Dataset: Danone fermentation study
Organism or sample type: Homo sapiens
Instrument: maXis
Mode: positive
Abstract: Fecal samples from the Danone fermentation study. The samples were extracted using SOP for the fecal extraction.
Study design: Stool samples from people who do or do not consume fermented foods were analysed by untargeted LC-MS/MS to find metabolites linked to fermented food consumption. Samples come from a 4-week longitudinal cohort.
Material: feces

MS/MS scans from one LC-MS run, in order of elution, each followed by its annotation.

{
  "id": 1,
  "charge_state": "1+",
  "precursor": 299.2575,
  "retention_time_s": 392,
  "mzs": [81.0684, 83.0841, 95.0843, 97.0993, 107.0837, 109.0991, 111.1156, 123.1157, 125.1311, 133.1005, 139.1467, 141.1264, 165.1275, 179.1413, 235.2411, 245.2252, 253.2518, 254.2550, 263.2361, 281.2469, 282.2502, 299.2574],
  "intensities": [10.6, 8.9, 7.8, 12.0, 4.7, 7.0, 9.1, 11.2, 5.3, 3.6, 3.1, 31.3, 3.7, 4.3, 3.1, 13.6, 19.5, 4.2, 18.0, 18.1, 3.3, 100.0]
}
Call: The ion is C18H35O3+. Likely class: Fatty Acyls.

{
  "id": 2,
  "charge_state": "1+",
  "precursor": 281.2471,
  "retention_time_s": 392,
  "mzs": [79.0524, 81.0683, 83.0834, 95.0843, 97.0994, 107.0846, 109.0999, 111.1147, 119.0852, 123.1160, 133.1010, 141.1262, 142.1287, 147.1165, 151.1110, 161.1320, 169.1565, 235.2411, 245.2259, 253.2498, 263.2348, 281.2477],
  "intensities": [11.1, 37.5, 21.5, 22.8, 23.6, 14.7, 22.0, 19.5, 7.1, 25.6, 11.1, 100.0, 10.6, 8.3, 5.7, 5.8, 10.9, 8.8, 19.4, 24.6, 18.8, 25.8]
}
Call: The ion is C18H33O2+.

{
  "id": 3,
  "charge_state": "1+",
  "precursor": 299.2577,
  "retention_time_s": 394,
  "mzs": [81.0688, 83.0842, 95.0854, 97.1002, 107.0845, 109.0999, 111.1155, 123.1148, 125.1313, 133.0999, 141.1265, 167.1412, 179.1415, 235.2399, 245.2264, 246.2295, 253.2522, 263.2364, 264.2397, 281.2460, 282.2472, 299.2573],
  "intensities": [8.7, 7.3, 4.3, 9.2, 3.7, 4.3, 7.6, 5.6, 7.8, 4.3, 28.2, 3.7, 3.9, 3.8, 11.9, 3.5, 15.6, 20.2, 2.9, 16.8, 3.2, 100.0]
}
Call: Likely formula C18H34O3 ([M+H]+, ion C18H35O3+). Likely class: Fatty Acyls.
Ranked candidates for C18H34O3 [M+H]+: 10-Oxooctadecanoic acid, CCCCCCCCC(=O)CCCCCCCCC(=O)O, p=26% | FA 18:1+1O, CCCCCCCCC1OC1CCCCCCCC(=O)O, p=5% | other, p=69%

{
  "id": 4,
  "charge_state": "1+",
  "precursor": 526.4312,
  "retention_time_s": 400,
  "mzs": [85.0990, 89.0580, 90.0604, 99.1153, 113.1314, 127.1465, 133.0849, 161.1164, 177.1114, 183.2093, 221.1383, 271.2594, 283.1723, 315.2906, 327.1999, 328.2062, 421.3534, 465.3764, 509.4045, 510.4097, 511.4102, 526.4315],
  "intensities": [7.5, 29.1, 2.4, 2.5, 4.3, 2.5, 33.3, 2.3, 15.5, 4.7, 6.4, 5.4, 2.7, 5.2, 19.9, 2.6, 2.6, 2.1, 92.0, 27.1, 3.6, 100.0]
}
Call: Likely formula C27H56O8 ([M+NH4]+, ion C27H60NO8+).
Ranked candidates for C27H56O8 [M+NH4]+: CCCCCCCCCCCCCOCCOCCOCCOCCOCCOCCOCCO, p=23% | CC(C)CCCCCCCCCCOCCOCCOCCOCCOCCOCCOCCO, p=16% | other, p=61%

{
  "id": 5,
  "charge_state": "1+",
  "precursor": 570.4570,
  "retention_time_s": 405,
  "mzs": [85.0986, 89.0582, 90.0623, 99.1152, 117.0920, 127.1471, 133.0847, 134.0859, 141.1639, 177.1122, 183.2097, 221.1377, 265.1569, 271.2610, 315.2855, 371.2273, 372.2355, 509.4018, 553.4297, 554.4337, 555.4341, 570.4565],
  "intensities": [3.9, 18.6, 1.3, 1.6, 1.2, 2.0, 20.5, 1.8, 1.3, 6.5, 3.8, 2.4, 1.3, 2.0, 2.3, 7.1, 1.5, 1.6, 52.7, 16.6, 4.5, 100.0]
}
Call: Likely formula C29H60O9 ([M+NH4]+, ion C29H64NO9+).
Ranked candidates for C29H60O9 [M+NH4]+: CCCCCCCCCCCCCOCCOCCOCCOCCOCCOCCOCCOCCO, p=33% | CC(C)CCCCCCCCCCOCCOCCOCCOCCOCCOCCOCCOCCO, p=7% | other, p=60%

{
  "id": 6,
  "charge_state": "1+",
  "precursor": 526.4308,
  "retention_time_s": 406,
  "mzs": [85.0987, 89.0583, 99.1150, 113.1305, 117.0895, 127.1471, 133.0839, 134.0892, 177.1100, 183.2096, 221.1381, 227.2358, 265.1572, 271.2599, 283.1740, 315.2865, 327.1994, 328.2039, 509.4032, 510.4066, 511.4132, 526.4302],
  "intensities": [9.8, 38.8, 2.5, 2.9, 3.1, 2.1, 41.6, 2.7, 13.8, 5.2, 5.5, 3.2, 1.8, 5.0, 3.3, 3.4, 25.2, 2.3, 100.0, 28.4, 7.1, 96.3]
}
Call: Likely formula C27H56O8 ([M+NH4]+, ion C27H60NO8+).
Ranked candidates for C27H56O8 [M+NH4]+: CCCCCCCCCCCCCOCCOCCOCCOCCOCCOCCOCCO, p=23% | CC(C)CCCCCCCCCCOCCOCCOCCOCCOCCOCCOCCO, p=16% | other, p=61%

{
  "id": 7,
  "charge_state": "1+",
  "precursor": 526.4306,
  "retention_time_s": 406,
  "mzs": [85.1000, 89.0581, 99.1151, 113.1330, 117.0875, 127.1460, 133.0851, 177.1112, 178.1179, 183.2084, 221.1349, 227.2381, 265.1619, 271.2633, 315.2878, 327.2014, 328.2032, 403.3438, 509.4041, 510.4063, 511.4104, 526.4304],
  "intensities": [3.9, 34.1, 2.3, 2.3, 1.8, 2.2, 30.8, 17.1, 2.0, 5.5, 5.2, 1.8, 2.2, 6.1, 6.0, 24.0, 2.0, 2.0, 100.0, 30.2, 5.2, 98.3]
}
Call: Likely formula C27H56O8 ([M+NH4]+, ion C27H60NO8+). Likely class: Organooxygen compounds.
Ranked candidates for C27H56O8 [M+NH4]+: CCCCCCCCCCCCCOCCOCCOCCOCCOCCOCCOCCO, p=23% | CC(C)CCCCCCCCCCOCCOCCOCCOCCOCCOCCOCCO, p=16% | other, p=61%

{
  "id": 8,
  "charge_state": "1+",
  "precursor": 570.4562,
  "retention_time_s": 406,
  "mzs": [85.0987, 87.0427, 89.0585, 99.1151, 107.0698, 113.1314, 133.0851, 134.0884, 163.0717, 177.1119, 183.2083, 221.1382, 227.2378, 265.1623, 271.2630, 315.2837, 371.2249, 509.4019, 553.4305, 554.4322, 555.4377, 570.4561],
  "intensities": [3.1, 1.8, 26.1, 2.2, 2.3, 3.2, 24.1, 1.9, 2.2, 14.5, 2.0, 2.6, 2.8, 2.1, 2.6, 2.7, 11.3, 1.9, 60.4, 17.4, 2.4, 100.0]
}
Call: Likely formula C29H60O9 ([M+NH4]+, ion C29H64NO9+).
Ranked candidates for C29H60O9 [M+NH4]+: CCCCCCCCCCCCCOCCOCCOCCOCCOCCOCCOCCOCCO, p=33% | CC(C)CCCCCCCCCCOCCOCCOCCOCCOCCOCCOCCOCCO, p=7% | other, p=60%

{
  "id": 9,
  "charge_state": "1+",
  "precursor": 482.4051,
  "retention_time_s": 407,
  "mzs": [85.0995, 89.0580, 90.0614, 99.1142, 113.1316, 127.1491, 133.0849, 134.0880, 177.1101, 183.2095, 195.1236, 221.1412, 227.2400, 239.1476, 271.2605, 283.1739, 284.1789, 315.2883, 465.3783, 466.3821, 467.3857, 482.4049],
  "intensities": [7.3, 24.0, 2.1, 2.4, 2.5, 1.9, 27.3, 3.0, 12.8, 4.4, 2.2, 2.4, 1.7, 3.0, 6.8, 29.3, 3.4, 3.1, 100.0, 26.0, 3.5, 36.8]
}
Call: Likely formula C25H52O7 ([M+NH4]+, ion C25H56NO7+).
Ranked candidates for C25H52O7 [M+NH4]+: CCCCCCCCCCCCCOCCOCCOCCOCCOCCOCCO, p=33% | CC(C)CCCCCCCCCCOCCOCCOCCOCCOCCOCCO, p=15% | other, p=52%

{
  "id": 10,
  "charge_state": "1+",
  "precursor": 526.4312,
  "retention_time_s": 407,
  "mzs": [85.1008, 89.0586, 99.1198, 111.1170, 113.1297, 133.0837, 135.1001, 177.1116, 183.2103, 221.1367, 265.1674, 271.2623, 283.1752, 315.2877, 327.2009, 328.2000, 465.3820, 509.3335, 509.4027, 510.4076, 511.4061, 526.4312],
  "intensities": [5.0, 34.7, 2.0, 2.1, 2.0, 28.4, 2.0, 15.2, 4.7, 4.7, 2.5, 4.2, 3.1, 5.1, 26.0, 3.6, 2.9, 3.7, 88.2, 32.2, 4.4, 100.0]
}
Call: Likely formula C27H56O8 ([M+NH4]+, ion C27H60NO8+).
Ranked candidates for C27H56O8 [M+NH4]+: CCCCCCCCCCCCCOCCOCCOCCOCCOCCOCCOCCO, p=23% | CC(C)CCCCCCCCCCOCCOCCOCCOCCOCCOCCOCCO, p=16% | other, p=61%

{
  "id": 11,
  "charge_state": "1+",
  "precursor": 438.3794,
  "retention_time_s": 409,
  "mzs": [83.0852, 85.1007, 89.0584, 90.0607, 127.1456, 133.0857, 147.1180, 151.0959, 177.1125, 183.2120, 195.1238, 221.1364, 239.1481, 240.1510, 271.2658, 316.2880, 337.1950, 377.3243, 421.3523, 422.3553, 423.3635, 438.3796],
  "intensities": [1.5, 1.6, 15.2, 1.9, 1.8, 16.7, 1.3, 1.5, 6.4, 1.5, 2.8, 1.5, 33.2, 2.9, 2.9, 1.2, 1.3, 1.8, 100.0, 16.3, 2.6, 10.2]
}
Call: Likely formula C23H48O6 ([M+NH4]+, ion C23H52NO6+). Likely class: Organooxygen compounds.
Ranked candidates for C23H48O6 [M+NH4]+: 2-[2-[2-[2-(2-tridecoxyethoxy)ethoxy]ethoxy]ethoxy]ethanol, CCCCCCCCCCCCCOCCOCCOCCOCCOCCO, p=37% | CCCCCCCCCCC(C)COCCOCCOCCOCCOCCO (in silico), p=3% | other, p=60%

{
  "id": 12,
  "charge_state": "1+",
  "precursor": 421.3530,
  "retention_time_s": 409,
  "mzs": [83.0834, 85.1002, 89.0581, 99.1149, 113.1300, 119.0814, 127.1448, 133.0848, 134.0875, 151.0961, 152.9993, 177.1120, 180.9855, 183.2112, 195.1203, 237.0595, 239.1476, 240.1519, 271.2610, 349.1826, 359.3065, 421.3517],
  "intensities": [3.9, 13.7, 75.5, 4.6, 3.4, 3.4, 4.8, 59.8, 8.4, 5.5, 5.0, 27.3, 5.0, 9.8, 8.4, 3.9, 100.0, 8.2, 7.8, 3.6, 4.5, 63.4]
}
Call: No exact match. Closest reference: Laureth-5, CCCCCCCCCCCCOCCOCCOCCOCCOCCO ([M+H]+ 407.3367), shifted by +14.0157 (+CH2). 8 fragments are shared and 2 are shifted. Formula C23H48O6, [M+H]+. Reads as one more CH2 (methylated form or homolog). The formula is firmer than the structure. Possibly an in-source product of 11.

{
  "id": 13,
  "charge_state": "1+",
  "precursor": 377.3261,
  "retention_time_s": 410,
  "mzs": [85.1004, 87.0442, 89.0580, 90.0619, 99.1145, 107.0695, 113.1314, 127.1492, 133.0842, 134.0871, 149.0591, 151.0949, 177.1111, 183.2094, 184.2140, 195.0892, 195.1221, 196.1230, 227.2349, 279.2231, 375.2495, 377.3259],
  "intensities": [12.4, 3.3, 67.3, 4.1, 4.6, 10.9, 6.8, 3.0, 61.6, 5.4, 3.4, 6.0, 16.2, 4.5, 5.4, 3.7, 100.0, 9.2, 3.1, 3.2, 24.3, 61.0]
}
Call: Likely formula C21H44O5 ([M+H]+, ion C21H45O5+).
Ranked candidates for C21H44O5 [M+H]+: 2-[2-[2-(2-tridecoxyethoxy)ethoxy]ethoxy]ethanol, CCCCCCCCCCCCCOCCOCCOCCOCCO, p=43% | 2-[2-[2-[2-(11-methyldodecoxy)ethoxy]ethoxy]ethoxy]ethanol, CC(C)CCCCCCCCCCOCCOCCOCCOCCO, p=5% | other, p=52%

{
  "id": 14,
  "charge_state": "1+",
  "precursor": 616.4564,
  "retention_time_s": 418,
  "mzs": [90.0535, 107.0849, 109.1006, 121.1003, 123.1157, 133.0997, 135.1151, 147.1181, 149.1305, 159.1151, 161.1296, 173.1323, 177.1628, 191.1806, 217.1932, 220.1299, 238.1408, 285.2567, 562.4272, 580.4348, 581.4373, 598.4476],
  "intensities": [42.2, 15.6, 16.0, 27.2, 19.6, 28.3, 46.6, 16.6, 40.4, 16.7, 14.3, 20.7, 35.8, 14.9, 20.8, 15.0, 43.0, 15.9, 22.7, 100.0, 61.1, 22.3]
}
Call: Tentative composition C37H62NO6+.

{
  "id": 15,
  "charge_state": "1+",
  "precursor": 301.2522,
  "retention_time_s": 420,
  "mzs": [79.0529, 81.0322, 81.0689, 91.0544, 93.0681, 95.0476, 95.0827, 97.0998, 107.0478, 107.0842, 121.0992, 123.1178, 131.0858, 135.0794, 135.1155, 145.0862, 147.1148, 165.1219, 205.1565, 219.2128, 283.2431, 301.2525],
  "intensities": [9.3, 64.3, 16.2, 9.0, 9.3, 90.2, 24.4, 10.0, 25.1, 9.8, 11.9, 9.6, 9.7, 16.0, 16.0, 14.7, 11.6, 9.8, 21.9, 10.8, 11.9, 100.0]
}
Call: The ion is C21H33O+.

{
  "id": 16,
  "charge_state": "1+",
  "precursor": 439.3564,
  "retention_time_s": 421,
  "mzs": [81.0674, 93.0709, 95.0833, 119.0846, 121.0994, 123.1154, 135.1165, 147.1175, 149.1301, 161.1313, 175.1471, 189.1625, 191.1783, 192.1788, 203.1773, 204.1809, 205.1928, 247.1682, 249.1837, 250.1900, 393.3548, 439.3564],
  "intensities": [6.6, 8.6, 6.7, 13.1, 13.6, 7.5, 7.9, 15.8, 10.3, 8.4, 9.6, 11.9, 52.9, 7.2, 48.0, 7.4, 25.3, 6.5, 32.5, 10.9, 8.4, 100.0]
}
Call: The ion is C30H47O2+.

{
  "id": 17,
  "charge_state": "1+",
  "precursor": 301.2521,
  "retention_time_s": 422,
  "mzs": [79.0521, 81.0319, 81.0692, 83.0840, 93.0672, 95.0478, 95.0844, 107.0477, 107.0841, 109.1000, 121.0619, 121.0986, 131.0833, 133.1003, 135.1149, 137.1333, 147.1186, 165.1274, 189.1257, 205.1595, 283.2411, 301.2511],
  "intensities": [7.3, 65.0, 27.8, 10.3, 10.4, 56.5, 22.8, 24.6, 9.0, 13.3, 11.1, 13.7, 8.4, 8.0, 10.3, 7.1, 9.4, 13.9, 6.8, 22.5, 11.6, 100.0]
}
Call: The ion is C21H33O+.

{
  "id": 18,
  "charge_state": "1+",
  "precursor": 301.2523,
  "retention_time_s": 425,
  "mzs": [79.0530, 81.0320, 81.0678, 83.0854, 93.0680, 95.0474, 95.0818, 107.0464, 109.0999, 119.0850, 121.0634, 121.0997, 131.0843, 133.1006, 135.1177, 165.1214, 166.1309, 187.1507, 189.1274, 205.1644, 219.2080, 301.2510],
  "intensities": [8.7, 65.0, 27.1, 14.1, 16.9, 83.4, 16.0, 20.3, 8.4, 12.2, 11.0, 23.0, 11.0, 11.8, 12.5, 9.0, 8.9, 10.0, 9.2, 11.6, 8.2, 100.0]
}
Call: The ion is C21H33O+.
Ranked candidates for C21H32O [M+H]+: 2-[(1E,8Z,11Z)-heptadeca-1,8,11-trienyl]furan, CCCCCC=CCC=CCCCCCC=Cc1ccco1, p=19% | other, p=81%

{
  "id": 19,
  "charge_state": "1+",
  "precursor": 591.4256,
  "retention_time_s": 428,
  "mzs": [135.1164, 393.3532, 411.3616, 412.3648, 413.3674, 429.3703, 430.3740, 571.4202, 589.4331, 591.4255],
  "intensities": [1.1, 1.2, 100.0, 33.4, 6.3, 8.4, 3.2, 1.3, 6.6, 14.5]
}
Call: Likely formula C35H58O7 ([M+H]+, ion C35H59O7+).
Ranked candidates for C35H58O7 [M+H]+: CCC(CCC(C)C1CCC2C3C(=O)C=C4CC(OC5OC(CO)C(O)C(O)C5O)CCC4(C)C3CCC12C)C(C)C, p=47% | other, p=53%

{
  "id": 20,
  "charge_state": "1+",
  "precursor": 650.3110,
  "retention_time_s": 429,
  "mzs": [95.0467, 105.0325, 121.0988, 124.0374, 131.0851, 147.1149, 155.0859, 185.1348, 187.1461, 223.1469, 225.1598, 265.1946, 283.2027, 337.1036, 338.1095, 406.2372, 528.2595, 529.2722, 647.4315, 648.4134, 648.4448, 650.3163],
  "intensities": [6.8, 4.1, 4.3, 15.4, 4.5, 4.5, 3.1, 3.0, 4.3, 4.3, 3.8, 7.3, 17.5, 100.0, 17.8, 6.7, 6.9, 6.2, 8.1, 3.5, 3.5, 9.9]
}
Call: Likely formula C40H43NO7 ([M+H]+, ion C40H44NO7+). Likely class: Prenol lipids.
Ranked candidates for C40H43NO7 [M+H]+: CC1=CC(OC(=O)c2ccccc2)C2(COC(=O)c3ccccc3)CCC(=C(C)C)C2C(OC(=O)c2cccnc2)CC2(C)OC2CC1, p=48% | other, p=52%
